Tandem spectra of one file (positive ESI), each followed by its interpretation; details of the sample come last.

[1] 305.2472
strong (>30%): 81.070 [C6H9+] 109.064 [C7H9O+]
medium (5-30%): 79.054 [C6H7+] 95.085 [C7H11+] 109.101 [C8H13+] 115.075 [C6H11O2+] 123.117 [C9H15+] 137.132 [C10H17+]
weak (<5%): 107.085 121.101 [C9H13+] 135.116 149.132 177.164 [C13H21+]
Annotation: The ion is C20H33O2+. tR 19.8 min.

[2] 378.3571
strong (>30%): 71.085 [C5H11+] 85.101 [C6H13+] 89.059 133.086
medium (5-30%): 57.070 [C4H9+] 58.073 72.089 86.104 90.063 107.070 [C4H11O3+] 134.089 140.107 151.096 [C6H15O4+] 320.965
Annotation: C21H48NO4+; most likely C21H44O4 as [M+NH4]+. No structure assigned. Likely class: Organooxygen compounds. tR 19.8 min.
Chance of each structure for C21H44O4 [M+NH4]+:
- 2-[2-(2-pentadecoxyethoxy)ethoxy]ethanol, CCCCCCCCCCCCCCCOCCOCCOCCO, p=51%
- not listed, p=49%

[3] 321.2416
strong (>30%): 99.080 [C6H11O+] 121.101 [C9H13+] 127.075 [C7H11O2+] 133.101 [C10H13+] 149.023 159.116 [C12H15+] 189.164 [C14H21+] 253.106 271.241
medium (5-30%): 135.116 [C10H15+] 215.178 [C16H23+] 217.085 219.118 303.231 [C20H31O2+ (loss of H2O)]
Annotation: The ion is C20H33O3+. tR 19.9 min.

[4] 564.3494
strong (>30%): 564.348 [C29H51NNaO8+ precursor]
medium (5-30%): 344.219 [C19H31NNaO3+] 402.223 [C21H33NNaO5+] 532.323 [C28H47NNaO7+ (loss of CH4O)]
weak (<5%): 171.164 201.163 259.164 296.145 359.211 370.197 444.272 447.409 476.296 [C25H43NNaO6+ (loss of C4H8O2)] 506.309
Annotation: C29H51NNaO8+; most likely C29H51NO8 as [M+Na]+. No structure assigned. tR 19.9 min.

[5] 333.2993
strong (>30%): 57.069 [C4H9+] 71.085 [C5H11+] 85.101 [C6H13+] 89.059
medium (5-30%): 69.070 [C5H9+] 121.100 [C9H13+] 133.085 135.079 151.096 [C6H15O4+] 203.089 217.103 231.118 245.135 291.077
Annotation: C19H41O4+; most likely C19H40O4 as [M+H]+. No structure assigned. Likely class: Organooxygen compounds. tR 20.0 min.
Chance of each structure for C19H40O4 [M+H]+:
- 2-[2-(2-tridecoxyethoxy)ethoxy]ethanol, CCCCCCCCCCCCCOCCOCCOCCO, p=27%
- 2-[2-[2-(11-methyldodecoxy)ethoxy]ethoxy]ethanol, CC(C)CCCCCCCCCCOCCOCCOCCO, p=13%
- not listed, p=60%

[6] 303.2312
strong (>30%): 81.069 [C6H9+] 109.064 [C7H9O+]
medium (5-30%): 79.054 [C6H7+] 135.116 [C10H15+] 303.230 [C20H31O2+ precursor]
weak (<5%): 93.070 95.085 107.085 121.101 285.221
Annotation: The ion is C20H31O2+. tR 20.0 min.

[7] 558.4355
strong (>30%): 135.117 [C10H15+] 171.138 [C10H19O2+] 175.148 [C13H19+] 193.159 [C13H21O+]
medium (5-30%): 119.085 [C9H11+] 133.101 [C10H13+]
Annotation: Ion formula probably C31H60NO7+. tR 20.2 min.

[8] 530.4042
strong (>30%): 171.138 [C10H19O2+] 175.148 [C13H19+] 193.158 [C13H21O+]
medium (5-30%): 119.086 [C9H11+] 133.101 [C10H13+] 135.117 [C10H15+]
Annotation: The ion is best explained as C29H56NO7+. tR 20.2 min.

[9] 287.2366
strong (>30%): 287.237 [C20H31O+ precursor]
medium (5-30%): 81.070 [C6H9+] 95.085 [C7H11+] 107.085 [C8H11+] 109.101 [C8H13+] 121.101 [C9H13+] 135.080 [C9H11O+] 149.096 [C10H13O+] 175.148 [C13H19+] 203.143 [C14H19O+ (loss of C6H12)] 205.159 [C14H21O+ (loss of C6H10)] 213.164 [C16H21+ (loss of C4H10O)] 259.242 [C19H31+ (loss of CO)] 269.226 [C20H29+ (loss of H2O)]
Annotation: The ion is C20H31O+. tR 20.2 min.

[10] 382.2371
strong (>30%): 364.227 [C24H30NO2+ (loss of H2O)]
medium (5-30%): 308.164 [C20H22NO2+ (loss of C4H10O)] 326.175 [C20H24NO3+ (loss of C4H8)] 382.235 [C24H32NO3+ precursor]
weak (<5%): 336.232
Annotation: C24H32NO3+; most likely C24H31NO3 as [M+H]+. No structure assigned. tR 20.3 min.
Chance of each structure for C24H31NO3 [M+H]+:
- CC(C)=CC1CC(C)C2CCC(C)c3c2c1c(C)c1nc(CCC(=O)O)oc31, p=25%
- not listed, p=75%

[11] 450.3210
strong (>30%): 105.033 [C7H5O+] 189.091 [C12H13O2+]
medium (5-30%): 111.117 [C8H15+]
weak (<5%): 69.069 73.064 [C4H9O+] 88.889 118.888 119.137 194.979 197.835 329.090 392.428 448.324
Annotation: The ion is C26H44NO5+. tR 20.4 min.

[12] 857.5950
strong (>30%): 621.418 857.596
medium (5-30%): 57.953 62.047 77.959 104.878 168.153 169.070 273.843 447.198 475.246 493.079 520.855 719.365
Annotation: Unassigned. tR 20.4 min.

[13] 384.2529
strong (>30%): 366.243 [C24H32NO2+ (loss of H2O)] 384.252 [C24H34NO3+ precursor]
weak (<5%): 62.922 70.020 115.958 117.926 169.824 306.333 324.230
Annotation: The ion is C24H34NO3+. tR 20.5 min.
Chance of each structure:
- Aspergillin PZ, CC1=CC2C3C(CC(=O)C24C(=O)NC(CC(C)C)C4C1C)C1OC3(C)CCC1O as [M+H-H2O]+, p=17%
- Trichoderone A, CC1=C2C3=CC4(C)OC5(CC(C)C)NC(=O)C3(C(=O)CC2CCCC1)C5C4C as [M+H]+, p=6%
- not listed, p=77%

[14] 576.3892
strong (>30%): 149.023 [C8H5O3+] 175.148 [C13H19+] 193.159 [C13H21O+]
medium (5-30%): 119.085 [C9H11+] 133.101 [C10H13+] 135.117 [C10H15+] 205.085 [C12H13O3+] 277.144
weak (<5%): 95.085 107.085 123.116
Annotation: The ion is C33H54NO7+. tR 20.5 min.

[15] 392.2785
strong (>30%): 73.064 [C4H9O+] 201.163 [C15H21+] 230.154 [C15H20NO+] 302.211 [C19H28NO2+ (loss of C4H10O2)]
medium (5-30%): 119.085 [C9H11+] 145.101 [C11H13+] 147.116 [C11H15+] 149.023 [C8H5O3+] 159.116 [C12H15+] 174.091 [C11H12NO+] 187.148 [C14H19+] 218.189 [C15H24N+] 244.169 [C16H22NO+] 348.289 [C22H38NO2+ (loss of CO2)]
Annotation: Ion formula probably C23H38NO4+. tR 20.5 min.

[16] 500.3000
strong (>30%): 91.054 [C7H7+] 111.117 [C8H15+]
medium (5-30%): 69.070 [C5H9+] 92.057 149.023 [C8H5O3+]
weak (<5%): 294.240
Annotation: The ion is C29H42NO6+. Likely class: Benzene and substituted derivatives. tR 20.6 min.

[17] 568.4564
strong (>30%): 135.117 [C10H15+] 175.148 [C13H19+] 193.159 [C13H21O+]
medium (5-30%): 119.085 [C9H11+] 133.101 [C10H13+]
weak (<5%): 107.085 121.101
Annotation: C33H62NO6+; most likely C33H58O6 as [M+NH4]+. No structure assigned. tR 20.7 min.

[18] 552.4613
strong (>30%): 135.117 [C10H15+] 175.148 [C13H19+] 193.158 [C13H21O+]
medium (5-30%): 133.101 [C10H13+]
weak (<5%): 107.085 119.085 [C9H11+]
Annotation: Ion formula probably C33H62NO5+. tR 20.8 min.

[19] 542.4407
strong (>30%): 135.117 [C10H15+] 175.148 [C13H19+] 193.158 [C13H21O+]
medium (5-30%): 119.085 [C9H11+] 133.101 [C10H13+] 185.153 [C11H21O2+] 199.169 [C12H23O2+]
weak (<5%): 107.085
Annotation: Precursor ion composition C31H60NO6+; no structure assigned. tR 21.0 min.

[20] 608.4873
strong (>30%): 135.117 [C10H15+] 175.148 [C13H19+] 193.158 [C13H21O+]
medium (5-30%): 105.070 [C8H9+] 107.085 [C8H11+] 119.085 [C9H11+] 133.101 [C10H13+] 145.101 [C11H13+] 159.117 [C12H15+] 161.132 [C12H17+] 201.163 [C15H21+] 219.174 [C15H23O+] 277.216 [C18H29O2+]
weak (<5%): 121.101 [C9H13+]
Annotation: Formula C36H62O6 ([M+NH4]+), rings plus double bonds: 6. No structure assigned. tR 21.1 min.

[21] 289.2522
strong (>30%): 81.070 [C6H9+] 289.253 [C20H33O+ precursor]
medium (5-30%): 95.085 [C7H11+] 107.085 [C8H11+] 109.101 [C8H13+] 123.117 [C9H15+] 125.096 [C8H13O+] 135.117 [C10H15+] 137.096 [C9H13O+] 149.132 [C11H17+] 179.179 [C13H23+] 203.179 [C15H23+ (loss of C5H10O)] 233.190 [C16H25O+ (loss of C4H8)] 271.242 [C20H31+ (loss of H2O)]
Annotation: The ion is C20H33O+. Likely class: Prenol lipids. tR 21.1 min.

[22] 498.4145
strong (>30%): 175.148 [C13H19+] 193.159 [C13H21O+]
medium (5-30%): 111.117 [C8H15+] 129.127 [C8H17O+] 133.101 [C10H13+] 135.117 [C10H15+] 176.151 194.162
weak (<5%): 119.085 [C9H11+]
Annotation: Ion formula probably C29H56NO5+. tR 21.2 min.

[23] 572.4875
strong (>30%): 175.148 [C13H19+] 193.158 [C13H21O+]
medium (5-30%): 119.085 [C9H11+] 133.101 [C10H13+] 135.117 [C10H15+]
weak (<5%): 151.096
Annotation: Formula C33H62O6 ([M+NH4]+), rings plus double bonds: 3. No structure assigned. tR 21.2 min.

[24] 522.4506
strong (>30%): 175.148 [C13H19+] 193.158 [C13H21O+]
medium (5-30%): 119.085 [C9H11+] 133.101 [C10H13+] 135.117 [C10H15+] 219.175 [C15H23O+]
weak (<5%): 161.132 201.164 [C15H21+]
Annotation: Ion formula probably C32H60NO4+. tR 21.3 min.

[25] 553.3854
strong (>30%): 317.208 [C18H30NaO3+] 553.386 [C33H54NaO5+ precursor]
medium (5-30%): 318.212
Annotation: The ion is C33H54NaO5+. This ion alone may not settle the call. tR 21.5 min.

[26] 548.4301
strong (>30%): 135.117 [C10H15+] 175.148 [C13H19+] 193.158 [C13H21O+]
medium (5-30%): 81.030 107.085 [C8H11+] 119.085 [C9H11+] 133.101 [C10H13+] 182.054 311.220 367.418 371.769 414.790 508.057 542.857
Annotation: The ion is C33H58NO5+. tR 21.5 min.

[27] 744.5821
strong (>30%): 89.059 [C4H9O2+] 133.086 [C6H13O3+]
medium (5-30%): 57.070 [C4H9+] 71.085 [C5H11+] 73.065 [C4H9O+] 85.101 [C6H13+] 87.044 [C4H7O2+] 90.062 107.069 [C4H11O3+] 117.090 [C6H13O2+] 177.111 [C8H17O4+]
weak (<5%): 83.085 [C6H11+] 97.100 [C7H13+]
Annotation: C38H82NO12+; most likely C38H78O12 as [M+NH4]+. No structure assigned. Likely class: Organooxygen compounds. tR 21.5 min.
Chance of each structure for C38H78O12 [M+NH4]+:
- CCCCCCCCCCCCCCCCOCCOCCOCCOCCOCCOCCOCCOCCOCCOCCOCCO, p=44%
- not listed, p=56%

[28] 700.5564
strong (>30%): 89.059 [C4H9O2+] 133.086 [C6H13O3+]
medium (5-30%): 57.070 [C4H9+] 71.085 [C5H11+] 73.065 [C4H9O+] 83.085 [C6H11+] 85.101 [C6H13+] 87.044 [C4H7O2+] 97.100 [C7H13+] 107.070 [C4H11O3+] 117.091 [C6H13O2+] 177.112 [C8H17O4+]
weak (<5%): 205.122 [C13H17O2+] 219.175 [C15H23O+]
Annotation: C36H78NO11+; most likely C36H74O11 as [M+NH4]+. No structure assigned. Likely class: Organooxygen compounds. tR 21.6 min.
Chance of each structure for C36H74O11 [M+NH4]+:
- CCCCCCCCCCCCCCCCOCCOCCOCCOCCOCCOCCOCCOCCOCCOCCO, p=51%
- not listed, p=49%

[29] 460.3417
strong (>30%): 73.065 [C4H9O+] 269.226 [C20H29+] 312.232 [C21H30NO+]
medium (5-30%): 175.148 [C13H19+] 177.164 [C13H21+] 187.148 [C14H19+] 199.148 [C15H19+] 213.164 [C16H21+] 370.274 [C24H36NO2+ (loss of C4H10O2)]
weak (<5%): 131.107 [C7H15O2+] 159.117 173.132 [C13H17+] 227.179
Annotation: The ion is C28H46NO4+. Likely class: Prenol lipids. tR 21.6 min.

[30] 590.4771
strong (>30%): 135.116 [C10H15+] 175.148 [C13H19+] 193.158 [C13H21O+]
medium (5-30%): 119.085 [C9H11+] 133.101 [C10H13+]
weak (<5%): 107.085
Annotation: Ion C36H64NO5+; neutral C36H60O5, RDBE 7; structure open. tR 21.8 min.

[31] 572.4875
strong (>30%): 135.117 [C10H15+] 175.148 [C13H19+] 193.159 [C13H21O+]
medium (5-30%): 119.085 [C9H11+] 133.101 [C10H13+] 151.096 [C6H15O4+]
weak (<5%): 89.059
Annotation: Ion formula probably C33H66NO6+. This ion alone may not settle the call. tR 21.8 min.

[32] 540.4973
strong (>30%): 175.148 [C13H19+] 193.159 [C13H21O+]
medium (5-30%): 119.085 [C9H11+] 133.101 [C10H13+] 135.117 [C10H15+]
weak (<5%): 107.086 161.132
Annotation: Ion formula probably C33H66NO4+. tR 21.9 min.

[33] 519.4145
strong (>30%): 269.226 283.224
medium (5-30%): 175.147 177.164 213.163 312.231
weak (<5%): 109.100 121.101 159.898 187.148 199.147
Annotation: No confident match or formula. tR 21.9 min.

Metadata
Source given for the study: environmental samples
Acquired on: Q Exactive
Preparation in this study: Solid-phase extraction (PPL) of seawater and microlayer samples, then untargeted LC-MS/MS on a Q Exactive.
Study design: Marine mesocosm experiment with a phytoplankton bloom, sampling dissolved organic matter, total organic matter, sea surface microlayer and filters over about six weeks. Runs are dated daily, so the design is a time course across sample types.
Sample: setting: seaspray mesocosm; material: filter; extract: solid-phase extraction (PPL)
Dataset: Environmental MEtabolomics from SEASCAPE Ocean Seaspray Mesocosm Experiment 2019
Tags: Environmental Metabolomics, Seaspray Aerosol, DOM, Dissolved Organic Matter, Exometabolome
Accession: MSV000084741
